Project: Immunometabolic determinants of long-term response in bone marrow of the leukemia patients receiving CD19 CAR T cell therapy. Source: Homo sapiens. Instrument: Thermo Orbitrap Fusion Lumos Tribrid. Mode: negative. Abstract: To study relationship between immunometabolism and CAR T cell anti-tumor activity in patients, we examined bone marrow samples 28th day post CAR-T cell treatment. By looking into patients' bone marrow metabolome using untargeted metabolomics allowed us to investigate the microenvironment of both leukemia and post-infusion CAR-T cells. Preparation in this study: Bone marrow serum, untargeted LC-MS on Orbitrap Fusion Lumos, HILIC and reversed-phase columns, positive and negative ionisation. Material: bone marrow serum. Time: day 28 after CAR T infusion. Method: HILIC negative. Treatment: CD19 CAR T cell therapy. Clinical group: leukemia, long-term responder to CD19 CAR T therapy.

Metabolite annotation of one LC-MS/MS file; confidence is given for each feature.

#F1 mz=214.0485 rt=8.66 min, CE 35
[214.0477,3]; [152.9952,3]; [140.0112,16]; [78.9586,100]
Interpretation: Fragments: 140.0112 C2H7NO4P-, 78.9586 O3P-. Composition C5H13NO6P-; not identified further.

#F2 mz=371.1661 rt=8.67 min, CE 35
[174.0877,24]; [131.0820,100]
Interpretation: Composition C12H24N6NaO6-; not identified further. Another ion of the same compound would help confirm this.

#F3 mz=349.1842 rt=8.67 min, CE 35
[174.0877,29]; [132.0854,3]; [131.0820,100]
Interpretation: Composition C12H25N6O6-; not identified further.

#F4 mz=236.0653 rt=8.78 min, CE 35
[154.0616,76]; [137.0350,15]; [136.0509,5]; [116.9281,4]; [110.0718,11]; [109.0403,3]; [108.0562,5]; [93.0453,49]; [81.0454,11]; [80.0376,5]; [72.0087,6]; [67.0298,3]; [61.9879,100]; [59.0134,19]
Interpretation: Composition C8H11N3NaO4-; not identified further. Another ion of the same compound would help confirm this.

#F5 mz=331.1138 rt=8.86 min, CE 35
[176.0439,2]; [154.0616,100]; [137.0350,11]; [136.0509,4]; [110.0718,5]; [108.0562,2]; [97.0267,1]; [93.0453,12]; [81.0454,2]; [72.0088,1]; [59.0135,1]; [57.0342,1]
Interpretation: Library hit: histidine; C6H9N3O2; [2M+Na-2H]-; C(c1cnc[nH]1)C(N)C(=O)O.

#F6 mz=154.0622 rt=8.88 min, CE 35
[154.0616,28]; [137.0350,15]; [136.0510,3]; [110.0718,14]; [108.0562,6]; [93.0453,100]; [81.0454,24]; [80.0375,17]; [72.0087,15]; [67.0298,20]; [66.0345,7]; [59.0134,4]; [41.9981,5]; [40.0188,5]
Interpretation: Putatively histidine (C6H9N3O2, [M-H]-): NC(Cc1cnc[nH]1)C(=O)O Co-elutes with F5, which gives this ion as a fragment: possibly formed in the source.

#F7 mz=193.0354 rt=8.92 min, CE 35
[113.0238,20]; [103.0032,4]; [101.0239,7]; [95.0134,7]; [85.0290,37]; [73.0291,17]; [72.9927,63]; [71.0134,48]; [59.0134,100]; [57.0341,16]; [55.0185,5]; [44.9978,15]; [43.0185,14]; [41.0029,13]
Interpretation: Level 3: C6H10O7 | [M-H]- | 2,3,4,5-tetrahydroxy-6-oxohexanoic acid or isomer | O=CC(O)C(O)C(O)C(O)C(=O)O Alternative with the same formula: Glucuronic acid (O=C(O)C1OC(O)C(O)C(O)C1O).

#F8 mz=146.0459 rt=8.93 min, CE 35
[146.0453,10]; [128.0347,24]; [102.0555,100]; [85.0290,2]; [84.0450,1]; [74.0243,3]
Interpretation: Composition C5H8NO4-; not identified further.

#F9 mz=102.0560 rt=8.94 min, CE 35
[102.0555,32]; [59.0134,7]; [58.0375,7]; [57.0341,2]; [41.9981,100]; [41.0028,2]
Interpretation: Fragments: 59.0134 C2H3O2-, 41.9981 CNO-. Composition C4H8NO2-; not identified further. Possibly formed in the source.

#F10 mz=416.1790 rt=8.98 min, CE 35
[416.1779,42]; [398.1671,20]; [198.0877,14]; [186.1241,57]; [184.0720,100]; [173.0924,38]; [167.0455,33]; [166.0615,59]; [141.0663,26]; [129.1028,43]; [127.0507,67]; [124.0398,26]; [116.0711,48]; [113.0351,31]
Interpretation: Fragment formulas: 184.0720 C7H10N3O3-, 166.0615 C7H8N3O2-, 127.0507 C5H7N2O2-. Ion C16H26N5O8-, likely [M-H]- of C16H27N5O8; structure open. Class: Polypeptides.
Candidates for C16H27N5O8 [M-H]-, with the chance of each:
- CC(C)C(NC(=O)CNC(=O)CNC(=O)CNC(=O)C(N)CCC(=O)O)C(=O)O (in silico) 0.14
- something else 0.86

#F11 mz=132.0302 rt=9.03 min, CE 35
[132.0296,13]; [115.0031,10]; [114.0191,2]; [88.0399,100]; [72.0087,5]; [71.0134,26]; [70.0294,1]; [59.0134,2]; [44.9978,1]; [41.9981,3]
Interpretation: Main product ions: 115.0031 C4H3O4-, 88.0399 C3H6NO2-, 71.0134 C3H3O2-. Best structure, with high confidence: Aspartic acid, NC(CC(=O)O)C(=O)O (C4H7NO4, [M-H]-).
Candidates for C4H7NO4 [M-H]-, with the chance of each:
- Aspartic acid, NC(CC(=O)O)C(=O)O 0.97
- something else 0.03

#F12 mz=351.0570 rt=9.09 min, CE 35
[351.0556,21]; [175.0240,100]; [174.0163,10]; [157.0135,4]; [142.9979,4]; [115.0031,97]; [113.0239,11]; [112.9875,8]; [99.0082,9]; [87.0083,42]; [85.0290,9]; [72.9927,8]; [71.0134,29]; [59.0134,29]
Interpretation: Fragments: 175.0240 C6H7O6-, 115.0031 C4H3O4-, 87.0083 C3H3O3-. Composition C12H15O12-; not identified further.

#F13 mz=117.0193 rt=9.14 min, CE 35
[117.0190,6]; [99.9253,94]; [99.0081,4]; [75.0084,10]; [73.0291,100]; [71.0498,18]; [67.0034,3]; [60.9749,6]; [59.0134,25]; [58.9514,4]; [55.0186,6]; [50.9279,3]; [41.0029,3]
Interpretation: Fragment formulas: 73.0291 C3H5O2-, 59.0134 C2H3O2-. Composition C4H5O4-; not identified further.

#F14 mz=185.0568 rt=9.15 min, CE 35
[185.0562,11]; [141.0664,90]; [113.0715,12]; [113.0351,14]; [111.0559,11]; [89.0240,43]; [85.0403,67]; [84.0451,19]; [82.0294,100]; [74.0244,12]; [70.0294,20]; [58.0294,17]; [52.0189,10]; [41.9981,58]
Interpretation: Composition C7H9N2O4-; not identified further. Class: Carboxylic acids and derivatives.

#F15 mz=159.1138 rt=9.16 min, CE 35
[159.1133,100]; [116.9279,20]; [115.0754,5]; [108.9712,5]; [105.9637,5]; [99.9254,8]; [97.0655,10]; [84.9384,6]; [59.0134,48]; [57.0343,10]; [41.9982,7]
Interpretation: Fragments: 115.0754 C6H11O2-, 97.0655 C6H9O-, 59.0134 C2H3O2-, 57.0343 C3H5O-, 41.9982 CNO-. Ion C7H15N2O2-, likely [M-H]- of C7H16N2O2; structure open.

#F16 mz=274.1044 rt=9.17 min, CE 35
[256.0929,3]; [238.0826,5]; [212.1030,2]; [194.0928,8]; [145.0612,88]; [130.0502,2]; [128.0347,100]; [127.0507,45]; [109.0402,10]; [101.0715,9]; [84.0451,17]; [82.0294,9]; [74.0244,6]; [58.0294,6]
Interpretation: Composition C10H16N3O6-; not identified further.

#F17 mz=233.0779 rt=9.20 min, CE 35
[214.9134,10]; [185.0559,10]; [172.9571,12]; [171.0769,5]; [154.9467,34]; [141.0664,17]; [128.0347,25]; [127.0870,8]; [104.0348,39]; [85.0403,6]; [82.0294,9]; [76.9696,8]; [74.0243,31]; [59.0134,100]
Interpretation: Composition C8H13N2O6-; not identified further.

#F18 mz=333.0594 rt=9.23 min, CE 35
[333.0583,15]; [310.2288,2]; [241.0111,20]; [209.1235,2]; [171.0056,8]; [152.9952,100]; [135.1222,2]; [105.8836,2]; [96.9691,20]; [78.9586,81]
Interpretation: Ion C9H18O11P-, likely [M-H]- of C9H19O11P; structure open.
Candidates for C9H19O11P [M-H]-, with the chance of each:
- Glycerylphosphoinositol, O=P(O)(OCC(O)CO)OC1C(O)C(O)C(O)C(O)C1O 0.38
- O=P(O)(OCC(O)CO)OC1OC(CO)C(O)C(O)C1O 0.05
- O=P(O)(OC(CO)CO)OC1C(O)C(O)C(O)C(O)C1O (in silico) 0.03
- something else 0.54

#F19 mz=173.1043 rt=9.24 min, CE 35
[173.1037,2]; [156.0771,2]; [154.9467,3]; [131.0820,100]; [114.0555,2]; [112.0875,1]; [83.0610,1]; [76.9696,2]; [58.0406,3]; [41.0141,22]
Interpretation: Composition C6H13N4O2-; not identified further. Class: Carboxylic acids and derivatives.

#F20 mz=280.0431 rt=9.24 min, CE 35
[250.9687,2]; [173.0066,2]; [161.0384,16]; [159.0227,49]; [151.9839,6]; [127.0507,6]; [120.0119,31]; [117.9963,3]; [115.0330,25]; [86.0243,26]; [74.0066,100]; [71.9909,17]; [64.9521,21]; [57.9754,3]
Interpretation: Composition C8H14N3O4S2-; not identified further. Class: Carboxylic acids and derivatives.

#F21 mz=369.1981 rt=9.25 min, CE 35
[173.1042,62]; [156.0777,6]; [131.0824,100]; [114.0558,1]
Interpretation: Composition C12H26N8NaO4-; not identified further. Another ion of the same compound would help confirm this.

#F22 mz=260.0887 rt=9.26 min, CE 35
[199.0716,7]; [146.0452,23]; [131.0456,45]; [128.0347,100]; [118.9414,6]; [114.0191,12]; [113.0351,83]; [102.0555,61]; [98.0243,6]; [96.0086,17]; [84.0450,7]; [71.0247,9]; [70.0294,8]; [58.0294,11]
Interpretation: Composition C9H14N3O6-; not identified further. Class: Carboxylic acids and derivatives.

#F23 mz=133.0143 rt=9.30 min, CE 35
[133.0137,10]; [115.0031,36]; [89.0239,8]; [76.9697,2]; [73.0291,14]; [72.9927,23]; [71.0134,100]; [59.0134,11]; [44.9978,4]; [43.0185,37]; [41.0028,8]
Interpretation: Neutral losses: H2O (water) to 115.0031, CO2 (carbon dioxide) to 89.0239, C2H4O2 (acetic acid) to 72.9927. Characteristic ions: 59.0134 acetate or sugar cross-ring ion. Level 2: Malic acid | C4H6O5 | [M-H]- | O=C(O)CC(O)C(=O)O

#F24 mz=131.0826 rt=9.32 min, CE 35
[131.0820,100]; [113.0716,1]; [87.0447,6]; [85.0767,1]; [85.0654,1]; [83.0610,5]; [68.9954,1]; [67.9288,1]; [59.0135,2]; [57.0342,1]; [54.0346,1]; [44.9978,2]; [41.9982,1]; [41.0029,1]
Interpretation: Composition C5H11N2O2-; not identified further.

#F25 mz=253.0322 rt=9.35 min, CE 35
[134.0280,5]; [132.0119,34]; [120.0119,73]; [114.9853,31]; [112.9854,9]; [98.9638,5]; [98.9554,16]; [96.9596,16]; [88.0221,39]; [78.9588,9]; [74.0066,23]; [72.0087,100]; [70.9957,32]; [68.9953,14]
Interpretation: Composition C7H13N2O4S2-; not identified further.

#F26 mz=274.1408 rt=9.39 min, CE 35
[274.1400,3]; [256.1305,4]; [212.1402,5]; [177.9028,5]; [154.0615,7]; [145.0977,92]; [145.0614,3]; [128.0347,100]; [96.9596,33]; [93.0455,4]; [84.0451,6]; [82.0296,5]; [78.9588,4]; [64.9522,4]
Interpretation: Composition C11H20N3O5-; not identified further.

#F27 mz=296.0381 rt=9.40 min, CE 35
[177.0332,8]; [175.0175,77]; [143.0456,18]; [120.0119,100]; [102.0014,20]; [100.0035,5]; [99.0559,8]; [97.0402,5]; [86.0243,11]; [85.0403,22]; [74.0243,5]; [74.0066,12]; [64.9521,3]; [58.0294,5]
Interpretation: C8H15N3O5S2, [M-H]-: Cystinylglycine or an isomer (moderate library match). NC(CSSCC(N)C(=O)NCC(=O)O)C(=O)O

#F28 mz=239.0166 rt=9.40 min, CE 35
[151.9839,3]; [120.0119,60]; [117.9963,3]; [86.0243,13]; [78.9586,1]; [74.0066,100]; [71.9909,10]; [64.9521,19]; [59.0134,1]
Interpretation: Fragments: 151.9839 C3H6NO2S2-, 120.0119 C3H6NO2S-, 86.0243 C3H4NO2-, 74.0066 C2H4NS-, 71.9909 C2H2NS-, 64.9521 HS2-. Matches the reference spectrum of Cystine. Formula C6H12N2O4S2, ion [M-H]-, structure NC(CSSCC(N)C(=O)O)C(=O)O.

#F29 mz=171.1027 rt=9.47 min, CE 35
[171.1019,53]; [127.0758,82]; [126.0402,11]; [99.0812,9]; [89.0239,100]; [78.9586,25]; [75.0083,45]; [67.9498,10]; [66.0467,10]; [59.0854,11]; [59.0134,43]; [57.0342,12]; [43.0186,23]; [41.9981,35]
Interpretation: Main product ions: 127.0758 C7H11O2-, 89.0239 C3H5O3-, 75.0083 C2H3O3-. Composition C9H15O3-; not identified further.

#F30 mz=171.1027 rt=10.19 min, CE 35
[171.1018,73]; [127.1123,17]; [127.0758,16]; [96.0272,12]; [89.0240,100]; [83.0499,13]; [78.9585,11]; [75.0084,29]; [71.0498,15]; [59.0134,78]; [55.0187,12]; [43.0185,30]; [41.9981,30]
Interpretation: Fragment formulas: 89.0240 C3H5O3-, 75.0084 C2H3O3-, 59.0134 C2H3O2-, 43.0185 C2H3O-. Composition C9H15O3-; not identified further.

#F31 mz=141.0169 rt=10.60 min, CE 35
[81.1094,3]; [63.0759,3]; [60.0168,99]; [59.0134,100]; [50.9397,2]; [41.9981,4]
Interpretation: Composition C4H6NaO4-; not identified further. Another ion of the same compound would help confirm this.

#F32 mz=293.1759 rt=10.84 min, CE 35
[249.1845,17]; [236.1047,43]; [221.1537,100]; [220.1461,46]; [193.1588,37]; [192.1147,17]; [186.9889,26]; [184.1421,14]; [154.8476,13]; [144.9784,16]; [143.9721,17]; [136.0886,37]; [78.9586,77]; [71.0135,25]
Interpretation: Ion C17H25O4-, likely [M-H]- of C17H26O4; structure open.
Candidates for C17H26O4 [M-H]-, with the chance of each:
- CC(C)(C)C1=CC(O)(CCC(=O)O)C=C(C(C)(C)C)C1=O 0.26
- 2-(3,5-ditert-butyl-4-hydroxyphenoxy)propanoic acid, CC(Oc1cc(C(C)(C)C)c(O)c(C(C)(C)C)c1)C(=O)O 0.03
- something else 0.71

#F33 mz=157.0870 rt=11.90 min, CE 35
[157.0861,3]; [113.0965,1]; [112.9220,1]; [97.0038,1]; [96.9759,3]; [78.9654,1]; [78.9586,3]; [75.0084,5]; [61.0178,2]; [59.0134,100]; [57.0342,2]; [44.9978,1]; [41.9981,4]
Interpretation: Ion C8H13O3-, likely [M-H]- of C8H14O3; structure open.
